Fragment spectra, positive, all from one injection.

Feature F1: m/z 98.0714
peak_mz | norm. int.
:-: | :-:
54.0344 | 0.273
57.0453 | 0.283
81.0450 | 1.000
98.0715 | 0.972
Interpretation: Composition C4H8N3+; not identified further. Estimated probability 1.00. It comes off at 554 s.
Fragment ions: 98.0715: C4H8N3+ (precursor); 81.0450: C4H5N2+ (NH3 lost); 57.0453: C2H5N2+ (C2H3N lost); 54.0344: C3H4N+ (CH4N2 lost)

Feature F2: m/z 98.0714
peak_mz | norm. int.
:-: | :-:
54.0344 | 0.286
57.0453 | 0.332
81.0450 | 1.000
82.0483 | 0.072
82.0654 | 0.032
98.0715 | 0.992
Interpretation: Composition C4H8N3+; not identified further. Estimated probability 1.00. It comes off at 555 s.
Fragment ions: 98.0715: C4H8N3+ (precursor); 81.0450: C4H5N2+ (NH3 lost); 57.0453: C2H5N2+ (C2H3N lost); 54.0344: C3H4N+ (CH4N2 lost)

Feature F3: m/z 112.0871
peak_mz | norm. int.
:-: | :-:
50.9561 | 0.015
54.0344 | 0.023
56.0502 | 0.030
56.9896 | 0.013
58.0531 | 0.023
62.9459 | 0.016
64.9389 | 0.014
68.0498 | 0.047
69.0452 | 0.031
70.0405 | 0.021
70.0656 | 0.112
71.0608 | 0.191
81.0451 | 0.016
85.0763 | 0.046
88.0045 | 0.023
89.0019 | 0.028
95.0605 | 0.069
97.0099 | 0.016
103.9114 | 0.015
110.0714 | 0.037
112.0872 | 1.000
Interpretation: Composition C5H10N3+; not identified further. Estimated probability 1.00. It comes off at 555 s.
Fragment ions: 112.0872: C5H10N3+ (precursor); 95.0605: C5H7N2+ (NH3 lost); 85.0763: C4H9N2+ (HCN lost); 81.0451: C4H5N2+ (CH5N lost); 71.0608: C3H7N2+ (C2H3N lost); 70.0656: C4H8N+ (CH2N2 lost); 69.0452: C3H5N2+ (C2H5N lost); 68.0498: C4H6N+ (CH4N2 lost); 56.0502: C3H6N+ (C2H4N2 lost); 54.0344: C3H4N+ (C2H6N2 lost)

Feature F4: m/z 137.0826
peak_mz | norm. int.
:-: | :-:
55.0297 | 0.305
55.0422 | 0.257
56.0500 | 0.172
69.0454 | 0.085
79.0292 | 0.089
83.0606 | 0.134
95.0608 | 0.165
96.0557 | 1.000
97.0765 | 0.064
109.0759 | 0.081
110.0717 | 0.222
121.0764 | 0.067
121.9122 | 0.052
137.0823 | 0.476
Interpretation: Composition C6H9N4+; not identified further. Estimated probability 0.99. It comes off at 555 s.
Fragment ions: 137.0823: C6H9N4+ (precursor); 110.0717: C5H8N3+ (HCN lost); 97.0765: C5H9N2+ (CN2 lost); 96.0557: C4H6N3+ (C2H3N lost); 95.0608: C5H7N2+ (CH2N2 lost); 83.0606: C4H7N2+ (C2H2N2 lost); 79.0292: C4H3N2+ (C2H6N2 lost); 69.0454: C3H5N2+ (C3H4N2 lost); 56.0500: C3H6N+ (C3H3N3 lost); 55.0297: C2H3N2+ (C4H6N2 lost)

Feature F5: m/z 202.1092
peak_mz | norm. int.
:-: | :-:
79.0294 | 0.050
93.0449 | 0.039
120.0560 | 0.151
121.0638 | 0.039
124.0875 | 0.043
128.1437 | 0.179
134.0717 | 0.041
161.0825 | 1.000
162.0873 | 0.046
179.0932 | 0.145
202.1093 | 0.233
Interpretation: Composition C10H12N5+; not identified further. Estimated probability 0.96. It comes off at 555 s.
Fragment ions: 202.1093: C10H12N5+ (precursor); 161.0825: C8H9N4+ (C2H3N lost); 134.0717: C7H8N3+ (C3H4N2 lost); 124.0875: C6H10N3+ (C4H2N2 lost); 120.0560: C6H6N3+ (C4H6N2 lost); 79.0294: C4H3N2+

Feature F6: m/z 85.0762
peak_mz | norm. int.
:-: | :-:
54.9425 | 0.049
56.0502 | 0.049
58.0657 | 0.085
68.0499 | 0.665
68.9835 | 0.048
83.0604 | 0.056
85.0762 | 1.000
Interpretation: Composition C4H9N2+; not identified further. Estimated probability 1.00. It comes off at 556 s.
Fragment ions: 85.0762: C4H9N2+ (precursor); 68.0499: C4H6N+ (NH3 lost); 58.0657: C3H8N+ (HCN lost); 56.0502: C3H6N+ (CH3N lost)

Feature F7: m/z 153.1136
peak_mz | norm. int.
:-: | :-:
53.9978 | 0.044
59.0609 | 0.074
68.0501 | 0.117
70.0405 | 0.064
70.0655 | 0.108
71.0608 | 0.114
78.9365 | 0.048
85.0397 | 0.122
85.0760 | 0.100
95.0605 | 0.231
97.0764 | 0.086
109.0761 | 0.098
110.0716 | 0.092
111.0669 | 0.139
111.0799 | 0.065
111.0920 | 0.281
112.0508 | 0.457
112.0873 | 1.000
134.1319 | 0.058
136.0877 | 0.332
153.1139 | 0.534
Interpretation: Composition C7H13N4+; not identified further. Estimated probability 0.99. It comes off at 556 s.
Fragment ions: 153.1139: C7H13N4+ (precursor); 136.0877: C7H10N3+ (NH3 lost); 112.0873: C5H10N3+ (C2H3N lost); 111.0920: C6H11N2+ (CH2N2 lost); 111.0669: C4H7N4+ (C3H6 lost); 110.0716: C5H8N3+ (C2H5N lost); 109.0761: C6H9N2+ (CH4N2 lost); 97.0764: C5H9N2+ (C2H4N2 lost); 95.0605: C5H7N2+ (C2H6N2 lost); 85.0760: C4H9N2+ (C3H4N2 lost); 71.0608: C3H7N2+ (C4H6N2 lost); 70.0655: C4H8N+ (C3H5N3 lost); 68.0501: C4H6N+ (C3H7N3 lost); 59.0609: C2H7N2+ (C5H6N2 lost)

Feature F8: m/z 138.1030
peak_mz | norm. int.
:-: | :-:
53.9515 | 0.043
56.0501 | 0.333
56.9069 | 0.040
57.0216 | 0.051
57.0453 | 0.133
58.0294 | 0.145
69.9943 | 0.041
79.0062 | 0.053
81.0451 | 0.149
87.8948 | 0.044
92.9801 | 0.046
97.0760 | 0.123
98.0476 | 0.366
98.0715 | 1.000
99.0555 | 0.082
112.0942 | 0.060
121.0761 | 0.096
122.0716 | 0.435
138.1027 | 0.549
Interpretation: Composition C7H12N3+; not identified further. Estimated probability 1.00. It comes off at 556 s.
Fragment ions: 138.1027: C7H12N3+ (precursor); 122.0716: C6H8N3+ (CH4 lost); 121.0761: C7H9N2+ (NH3 lost); 98.0715: C4H8N3+ (C3H4 lost); 97.0760: C5H9N2+ (C2H3N lost); 81.0451: C4H5N2+ (C3H7N lost); 57.0453: C2H5N2+ (C5H7N lost); 56.0501: C3H6N+ (C4H6N2 lost)

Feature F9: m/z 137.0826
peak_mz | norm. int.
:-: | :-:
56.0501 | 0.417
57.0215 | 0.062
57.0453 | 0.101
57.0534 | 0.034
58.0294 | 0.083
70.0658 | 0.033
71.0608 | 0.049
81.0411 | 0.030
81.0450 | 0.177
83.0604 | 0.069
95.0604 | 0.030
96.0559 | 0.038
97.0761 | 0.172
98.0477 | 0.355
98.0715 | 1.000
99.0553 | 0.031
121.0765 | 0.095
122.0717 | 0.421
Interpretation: Composition C6H9N4+; not identified further. Estimated probability 0.99. It comes off at 556 s.
Fragment ions: 98.0715: C4H8N3+ (C2HN lost); 97.0761: C5H9N2+ (CN2 lost); 83.0604: C4H7N2+ (C2H2N2 lost); 81.0450: C4H5N2+ (C2H4N2 lost); 71.0608: C3H7N2+ (C3H2N2 lost); 57.0453: C2H5N2+ (C4H4N2 lost); 56.0501: C3H6N+ (C3H3N3 lost)

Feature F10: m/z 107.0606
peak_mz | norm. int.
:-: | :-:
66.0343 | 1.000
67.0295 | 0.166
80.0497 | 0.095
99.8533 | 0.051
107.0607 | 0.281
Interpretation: Composition C6H7N2+; not identified further. Estimated probability 0.99. It comes off at 556 s.
Fragment ions: 107.0607: C6H7N2+ (precursor); 80.0497: C5H6N+ (HCN lost); 67.0295: C3H3N2+ (C3H4 lost); 66.0343: C4H4N+ (C2H3N lost)

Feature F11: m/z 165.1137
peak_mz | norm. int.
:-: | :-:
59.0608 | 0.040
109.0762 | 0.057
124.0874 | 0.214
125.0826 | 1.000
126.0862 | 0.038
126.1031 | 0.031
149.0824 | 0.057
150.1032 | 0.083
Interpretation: Composition C8H13N4+; not identified further. Estimated probability 0.95. It comes off at 557 s.
Fragment ions: 149.0824: C7H9N4+ (CH4 lost); 125.0826: C5H9N4+ (C3H4 lost); 124.0874: C6H10N3+ (C2H3N lost); 109.0762: C6H9N2+ (C2H4N2 lost); 59.0608: C2H7N2+

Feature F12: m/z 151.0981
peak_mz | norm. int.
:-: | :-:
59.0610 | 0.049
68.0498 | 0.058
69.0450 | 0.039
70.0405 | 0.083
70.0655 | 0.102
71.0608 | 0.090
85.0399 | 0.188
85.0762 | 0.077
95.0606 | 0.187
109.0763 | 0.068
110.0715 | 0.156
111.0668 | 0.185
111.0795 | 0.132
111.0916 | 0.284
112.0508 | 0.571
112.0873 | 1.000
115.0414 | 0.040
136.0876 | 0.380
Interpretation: Composition C7H11N4+; not identified further. Estimated probability 0.98. It comes off at 558 s.
Fragment ions: 112.0873: C5H10N3+ (C2HN lost); 111.0916: C6H11N2+ (CN2 lost); 111.0668: C4H7N4+ (C3H4 lost); 110.0715: C5H8N3+ (C2H3N lost); 109.0763: C6H9N2+ (CH2N2 lost); 95.0606: C5H7N2+ (C2H4N2 lost); 85.0762: C4H9N2+ (C3H2N2 lost); 71.0608: C3H7N2+ (C4H4N2 lost); 70.0655: C4H8N+ (C3H3N3 lost); 68.0498: C4H6N+ (C3H5N3 lost); 59.0610: C2H7N2+ (C5H4N2 lost)

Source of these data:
Species: Homo sapiens
Mass spectrometer: Q Exactive
Material: tooth crown (enamel and dentin)
Treatment: peroxymonosulfate bleaching
Method: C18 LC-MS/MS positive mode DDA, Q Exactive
Dataset: phase 3 300 human teeth samples
Repository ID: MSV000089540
